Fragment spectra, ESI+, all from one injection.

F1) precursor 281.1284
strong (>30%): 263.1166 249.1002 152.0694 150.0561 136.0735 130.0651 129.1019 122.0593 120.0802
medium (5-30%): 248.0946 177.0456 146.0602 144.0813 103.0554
Best ion formula, uncertain: C17H17N2O2+. Estimated probability 0.59. Eluted at 194 s.
Peak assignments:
- m/z 103.0554 C8H7+
- m/z 120.0802 C8H10N+
- m/z 122.0593 C7H8NO+
- m/z 130.0651 C9H8N+
- m/z 144.0813 C10H10N+
- m/z 146.0602 C9H8NO+
- m/z 150.0561 C8H8NO2+
- m/z 152.0694 C8H10NO2+
- m/z 249.1002 C16H13N2O+
- m/z 263.1166 C17H15N2O+

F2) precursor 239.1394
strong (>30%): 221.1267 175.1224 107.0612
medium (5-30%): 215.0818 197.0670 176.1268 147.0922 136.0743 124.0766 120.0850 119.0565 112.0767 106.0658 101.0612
Best ion formula, uncertain: C12H19N2O3+. Estimated probability 0.61. Eluted at 161 s.
Peak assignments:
- m/z 101.0612 C5H9O2+
- m/z 106.0658 C7H8N+
- m/z 107.0612 C6H7N2+
- m/z 112.0767 C6H10NO+
- m/z 124.0766 C7H10NO+
- m/z 136.0743 C8H10NO+
- m/z 147.0922 C9H11N2+
- m/z 175.1224 C11H15N2+
- m/z 221.1267 C12H17N2O2+

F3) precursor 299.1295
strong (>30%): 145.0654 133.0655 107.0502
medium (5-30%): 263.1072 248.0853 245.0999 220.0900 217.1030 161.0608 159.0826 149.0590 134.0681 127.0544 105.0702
Tentative: Enterolactone (C18H18O4, [M+H]+), c1cc(O)cc(CC2COC(=O)C2Cc2cccc(O)c2)c1, or a close isomer. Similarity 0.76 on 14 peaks. Eluted at 361 s.
Peak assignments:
- m/z 105.0702 C8H9+
- m/z 107.0502 C7H7O+
- m/z 133.0655 C9H9O+
- m/z 145.0654 C10H9O+
- m/z 149.0590 C9H9O2+
- m/z 161.0608 C10H9O2+
- m/z 217.1030 C17H13+
- m/z 263.1072 C18H15O2+

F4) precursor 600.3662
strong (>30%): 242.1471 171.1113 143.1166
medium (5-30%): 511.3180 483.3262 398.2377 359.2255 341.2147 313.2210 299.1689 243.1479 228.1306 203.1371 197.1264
Ion C27H50N7O8+, likely [M+H]+ of C27H49N7O8; structure open. Estimated probability 0.91. Eluted at 246 s.
Peak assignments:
- m/z 228.1306 C5H18N5O5+
- m/z 483.3262 C23H43N6O5+

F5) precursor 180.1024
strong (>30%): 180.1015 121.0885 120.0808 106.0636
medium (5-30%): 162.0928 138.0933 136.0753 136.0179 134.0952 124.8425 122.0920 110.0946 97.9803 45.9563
Composition C10H14NO2+; not identified further. Estimated probability 0.98. Eluted at 265 s.
Peak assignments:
- m/z 106.0636 C7H8N+
- m/z 110.0946 C7H12N+
- m/z 120.0808 C8H10N+
- m/z 134.0952 C9H12N+
- m/z 136.0753 C8H10NO+
- m/z 138.0933 C8H12NO+
- m/z 162.0928 C10H12NO+

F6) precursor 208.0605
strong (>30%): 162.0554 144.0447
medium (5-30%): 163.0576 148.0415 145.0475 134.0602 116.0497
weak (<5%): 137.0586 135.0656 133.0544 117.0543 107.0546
Ion C10H10NO4+, likely [M+H]+ of C10H9NO4; structure open. Estimated probability 0.98. Eluted at 127 s.
Structure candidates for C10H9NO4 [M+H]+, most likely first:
- 14% 2-(7-hydroxy-2-oxo-1,3-dihydroindol-3-yl)acetic acid, O=C(O)CC1C(=O)Nc2c(O)cccc21
- 5% 2-(6-hydroxy-2-oxo-1,3-dihydroindol-3-yl)acetic acid, O=C(O)CC1C(=O)Nc2cc(O)ccc21
- 3% 2-(5-hydroxy-2-oxo-1,3-dihydroindol-3-yl)acetic acid, O=C(O)CC1C(=O)Nc2ccc(O)cc21 (in silico)
- 78% other
Peak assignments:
- m/z 116.0497 C8H6N+
- m/z 134.0602 C8H8NO+
- m/z 144.0447 C9H6NO+
- m/z 162.0554 C9H8NO2+

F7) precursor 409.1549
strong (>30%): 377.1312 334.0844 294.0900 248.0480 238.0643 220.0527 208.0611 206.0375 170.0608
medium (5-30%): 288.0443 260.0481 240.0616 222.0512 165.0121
Tentative: amlodipine (C20H25ClN2O5, [M+H]+), CCOC(=O)C1=C(COCCN)NC(C)=C(C(=O)OC)C1c1ccccc1Cl, or a close isomer. Ambiguous: CCOC(=O)C1=C(COCCN)N=C(C)C(C(=O)OC)C1c1ccccc1Cl fits too. Eluted at 359 s.
Peak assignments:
- m/z 165.0121 C9H6ClO+
- m/z 170.0608 C11H8NO+
- m/z 206.0375 C11H9ClNO+
- m/z 208.0611 C10H10NO4+
- m/z 220.0527 C12H11ClNO+
- m/z 222.0512 C8H13ClNO4+
- m/z 238.0643 C12H13ClNO2+
- m/z 240.0616 C8H15ClNO5+
- m/z 248.0480 C13H11ClNO2+
- m/z 260.0481 C14H11ClNO2+
- m/z 294.0900 C15H17ClNO3+
- m/z 334.0844 C17H17ClNO4+

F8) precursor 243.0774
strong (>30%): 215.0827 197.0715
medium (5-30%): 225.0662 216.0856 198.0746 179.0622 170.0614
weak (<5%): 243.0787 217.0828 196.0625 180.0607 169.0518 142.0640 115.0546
Ion C13H11N2O3+, likely [M+H]+ of C13H10N2O3; structure open. Estimated probability 0.99. Eluted at 155 s.
Structure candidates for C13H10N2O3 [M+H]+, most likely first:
- 8% Cc1nc(C(=O)O)cc2c1[nH]c1ccc(O)cc12 (in silico)
- 4% 5-(6-hydroxy-1H-indol-3-yl)-1H-pyrrole-2-carboxylic acid, O=C(O)c1ccc(-c2c[nH]c3cc(O)ccc23)[nH]1
- 3% Cc1nc(C(=O)O)cc2c1[nH]c1cc(O)ccc12 (in silico)
- 3% 5-(4-hydroxy-1H-indol-3-yl)-1H-pyrrole-2-carboxylic acid, O=C(O)c1ccc(-c2c[nH]c3cccc(O)c23)[nH]1
- 82% other
Peak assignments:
- m/z 115.0546 C9H7+
- m/z 142.0640 C10H8N+
- m/z 170.0614 C11H8NO+
- m/z 179.0622 C12H7N2+
- m/z 197.0715 C12H9N2O+
- m/z 215.0827 C12H11N2O2+
- m/z 225.0662 C13H9N2O2+
- m/z 243.0787 precursor

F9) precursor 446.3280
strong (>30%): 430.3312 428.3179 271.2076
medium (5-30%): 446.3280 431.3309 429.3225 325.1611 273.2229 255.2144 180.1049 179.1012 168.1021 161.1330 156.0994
Composition C27H44NO4+; not identified further. Estimated probability 0.99. Eluted at 348 s.
Peak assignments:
- m/z 161.1330 C12H17+
- m/z 168.1021 C9H14NO2+
- m/z 271.2076 C19H27O+
- m/z 273.2229 C19H29O+
- m/z 428.3179 C27H42NO3+
- m/z 446.3280 precursor

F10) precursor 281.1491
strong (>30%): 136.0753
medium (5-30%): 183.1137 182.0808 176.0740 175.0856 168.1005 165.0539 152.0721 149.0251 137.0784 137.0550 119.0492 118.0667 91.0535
Ion C14H21N2O4+, likely [M+H]+ of C14H20N2O4; structure open. Likely class: Carboxylic acids and derivatives. Estimated probability 0.96. Eluted at 43 s.
Structure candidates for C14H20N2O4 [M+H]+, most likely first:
- 7% 2-(5-aminopentanoylamino)-3-(4-hydroxyphenyl)propanoic acid, NCCCCC(=O)NC(Cc1ccc(O)cc1)C(=O)O
- 6% Val-Tyr, CC(C)C(N)C(=O)NC(Cc1ccc(O)cc1)C(=O)O
- 87% other
Peak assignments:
- m/z 91.0535 C7H7+
- m/z 118.0667 C8H8N+
- m/z 119.0492 C8H7O+
- m/z 136.0753 C8H10NO+
- m/z 137.0550 C3H9N2O4+
- m/z 149.0251 C8H5O3+
- m/z 152.0721 C8H10NO2+
- m/z 165.0539 C9H9O3+
- m/z 168.1005 C9H14NO2+
- m/z 175.0856 C10H11N2O+
- m/z 182.0808 C9H12NO3+
- m/z 183.1137 C9H15N2O2+

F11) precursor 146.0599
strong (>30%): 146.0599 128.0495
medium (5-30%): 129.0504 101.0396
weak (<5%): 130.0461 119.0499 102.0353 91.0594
Composition C9H8NO+; not identified further. Estimated probability 1.00. Eluted at 204 s.
Peak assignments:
- m/z 101.0396 C8H5+
- m/z 128.0495 C9H6N+
- m/z 146.0599 precursor

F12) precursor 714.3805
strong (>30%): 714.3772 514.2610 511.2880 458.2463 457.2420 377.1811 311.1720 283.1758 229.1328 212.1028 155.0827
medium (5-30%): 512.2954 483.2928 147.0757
Ion C30H52N9O11+, likely [M+H]+ of C30H51N9O11; structure open. Estimated probability 0.91. Eluted at 177 s.
Peak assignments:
- m/z 147.0757 C5H11N2O3+
- m/z 155.0827 C7H11N2O2+
- m/z 229.1328 C14H17N2O+
- m/z 714.3772 precursor

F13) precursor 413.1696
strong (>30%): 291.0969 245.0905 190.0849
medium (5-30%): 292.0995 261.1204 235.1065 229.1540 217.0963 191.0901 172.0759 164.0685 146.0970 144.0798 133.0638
Ion C22H25N2O6+, likely [M+H]+ of C22H24N2O6; structure open. Likely class: Carboxylic acids and derivatives. Estimated probability 0.93. Eluted at 227 s.
Structure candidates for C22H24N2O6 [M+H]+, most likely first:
- 15% O=C(O)CN1C(=O)C(NC(CC(O)c2ccccc2)C(=O)O)CCc2ccccc21 (in silico)
- 85% other
Peak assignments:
- m/z 133.0638 C9H9O+
- m/z 144.0798 C10H10N+
- m/z 146.0970 C10H12N+
- m/z 172.0759 C11H10NO+
- m/z 190.0849 C11H12NO2+
- m/z 217.0963 C12H13N2O2+
- m/z 235.1065 C12H15N2O3+
- m/z 245.0905 C13H13N2O3+
- m/z 291.0969 C14H15N2O5+

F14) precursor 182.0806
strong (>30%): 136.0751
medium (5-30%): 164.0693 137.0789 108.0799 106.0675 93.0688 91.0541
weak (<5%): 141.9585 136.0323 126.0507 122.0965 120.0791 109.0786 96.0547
Composition C9H12NO3+; not identified further. Possibly formed in the source. Estimated probability 1.00. Eluted at 255 s.
Peak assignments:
- m/z 91.0541 C7H7+
- m/z 93.0688 C7H9+
- m/z 108.0799 C7H10N+
- m/z 120.0791 C8H10N+
- m/z 136.0751 C8H10NO+
- m/z 164.0693 C9H10NO2+

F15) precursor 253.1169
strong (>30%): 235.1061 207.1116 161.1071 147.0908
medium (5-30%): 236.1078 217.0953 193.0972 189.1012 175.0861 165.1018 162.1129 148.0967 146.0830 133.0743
Ion C12H17N2O4+, likely [M+H]+ of C12H16N2O4; structure open. Estimated probability 0.99. Eluted at 220 s.
Structure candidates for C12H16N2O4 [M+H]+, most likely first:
- 43% 3-ethyl-2,5-pyrazinedipropanoic acid, CCc1nc(CCC(=O)O)cnc1CCC(=O)O
- 11% Cc1nc(CCC(=O)O)c(C)nc1CCC(=O)O
- 3% O=C(O)CCCc1cnc(CCCC(=O)O)cn1 (in silico)
- 43% other
Peak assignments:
- m/z 133.0743 C8H9N2+
- m/z 147.0908 C9H11N2+
- m/z 161.1071 C10H13N2+
- m/z 165.1018 C9H13N2O+
- m/z 175.0861 C10H11N2O+
- m/z 189.1012 C11H13N2O+
- m/z 193.0972 C10H13N2O2+
- m/z 207.1116 C11H15N2O2+
- m/z 217.0953 C12H13N2O2+
- m/z 235.1061 C12H15N2O3+

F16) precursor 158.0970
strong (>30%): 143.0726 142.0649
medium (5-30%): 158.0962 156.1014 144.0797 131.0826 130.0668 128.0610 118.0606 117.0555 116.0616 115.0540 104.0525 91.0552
Composition C11H12N+; not identified further. Possibly formed in the source. Estimated probability 1.00. Eluted at 164 s.
Peak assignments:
- m/z 91.0552 C7H7+
- m/z 115.0540 C9H7+
- m/z 130.0668 C9H8N+
- m/z 142.0649 C10H8N+
- m/z 144.0797 C10H10N+
- m/z 158.0962 precursor

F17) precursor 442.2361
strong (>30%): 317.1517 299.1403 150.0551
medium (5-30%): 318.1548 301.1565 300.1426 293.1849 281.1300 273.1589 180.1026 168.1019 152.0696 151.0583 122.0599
Composition C24H32N3O5+; not identified further. Estimated probability 0.92. Eluted at 275 s.
Peak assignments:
- m/z 122.0599 C7H8NO+
- m/z 150.0551 C8H8NO2+
- m/z 152.0696 C8H10NO2+
- m/z 168.1019 C9H14NO2+
- m/z 273.1589 C16H21N2O2+
- m/z 293.1849 C16H25N2O3+

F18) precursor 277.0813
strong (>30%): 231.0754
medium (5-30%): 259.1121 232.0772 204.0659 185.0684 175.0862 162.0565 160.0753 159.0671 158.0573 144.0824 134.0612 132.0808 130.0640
Best ion formula, uncertain: C13H13N2O5+. Estimated probability 0.60. Eluted at 61 s.
Peak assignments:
- m/z 130.0640 C9H8N+
- m/z 132.0808 C9H10N+
- m/z 134.0612 C8H8NO+
- m/z 144.0824 C10H10N+
- m/z 160.0753 C10H10NO+
- m/z 162.0565 C9H8NO2+
- m/z 175.0862 C10H11N2O+
- m/z 204.0659 C11H10NO3+
- m/z 231.0754 C12H11N2O3+

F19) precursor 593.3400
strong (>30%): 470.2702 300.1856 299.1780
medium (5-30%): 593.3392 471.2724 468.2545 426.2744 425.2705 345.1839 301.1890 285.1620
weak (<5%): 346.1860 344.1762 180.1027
Ion C33H45N4O6+, likely [M+H]+ of C33H44N4O6; structure open. Likely class: Tetrapyrroles and derivatives. Estimated probability 0.94. Eluted at 345 s.
Structure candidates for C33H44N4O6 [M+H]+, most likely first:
- 49% Urobilinogen, CCC1=C(C)C(Cc2[nH]c(Cc3[nH]c(CC4NC(=O)C(C)=C4CC)c(C)c3CCC(=O)O)c(CCC(=O)O)c2C)NC1=O
- 4% CCC=C(C)C(Cc1[nH]c(C=C2N=C(CC3NC(=O)C(C)=C3CC)C(C)=C2CCC(=O)O)c(CCC(=O)O)c1C)NC=O
- 47% other
Peak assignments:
- m/z 344.1762 C22H22N3O+
- m/z 593.3392 precursor

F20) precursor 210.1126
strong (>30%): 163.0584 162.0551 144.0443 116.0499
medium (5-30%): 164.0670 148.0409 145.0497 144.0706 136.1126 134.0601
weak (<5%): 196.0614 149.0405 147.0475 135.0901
Composition C11H16NO3+; not identified further. Estimated probability 0.99. Eluted at 118 s.
Peak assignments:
- m/z 116.0499 C8H6N+
- m/z 134.0601 C8H8NO+
- m/z 136.1126 C9H14N+
- m/z 144.0443 C9H6NO+
- m/z 148.0409 C8H6NO2+
- m/z 162.0551 C9H8NO2+

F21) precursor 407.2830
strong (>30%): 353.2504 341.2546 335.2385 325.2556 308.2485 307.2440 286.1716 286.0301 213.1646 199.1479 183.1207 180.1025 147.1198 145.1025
[M+H]+ of C24H38O5. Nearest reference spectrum 3-alpha-7-beta-12-keto, CC(CCC(=O)O)C1CCC2C3C(O)CC4CC(O)CCC4(C)C3CC(=O)C12C; the fit is partial, so an isomer is as likely. Eluted at 338 s.
Peak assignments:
- m/z 145.1025 C11H13+
- m/z 199.1479 C15H19+
- m/z 213.1646 C16H21+
- m/z 307.2440 C23H31+
- m/z 325.2556 C23H33O+
- m/z 335.2385 C24H31O+
- m/z 353.2504 C24H33O2+

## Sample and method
Source: Homo sapiens
Acquired on: maXis
Study design: MS/MS data were collected from human stool samples in a time course study.
Method: maXis instrument, MS/MS
Material: stool
Project: Human Stool Study from Human Stool
Tags: Human, Time Course, Stool
